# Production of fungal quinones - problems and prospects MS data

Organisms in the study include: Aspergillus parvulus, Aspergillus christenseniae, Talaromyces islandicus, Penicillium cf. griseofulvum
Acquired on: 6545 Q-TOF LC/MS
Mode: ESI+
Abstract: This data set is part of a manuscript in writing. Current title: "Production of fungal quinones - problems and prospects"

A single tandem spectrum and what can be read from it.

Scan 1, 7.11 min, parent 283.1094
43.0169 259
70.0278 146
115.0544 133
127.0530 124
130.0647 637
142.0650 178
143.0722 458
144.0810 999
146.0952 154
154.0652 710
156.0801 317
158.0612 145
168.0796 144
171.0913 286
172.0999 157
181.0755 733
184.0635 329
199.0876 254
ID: Best ion formula, uncertain: C16H15N2O3+. Estimated probability 0.70.
Assigned peaks: 43.0169 = C2H3O+; 70.0278 = C3H4NO+; 115.0544 = C9H7+; 127.0530 = C10H7+; 130.0647 = C9H8N+; 142.0650 = C10H8N+; 143.0722 = C10H9N+•; 144.0810 = C10H10N+; 146.0952 = C10H12N+; 154.0652 = C11H8N+; 156.0801 = C11H10N+; 168.0796 = C12H10N+; 171.0913 = C11H11N2+; 172.0999 = C11H12N2+•; 181.0755 = C12H9N2+; 184.0635 = C11H8N2O+•
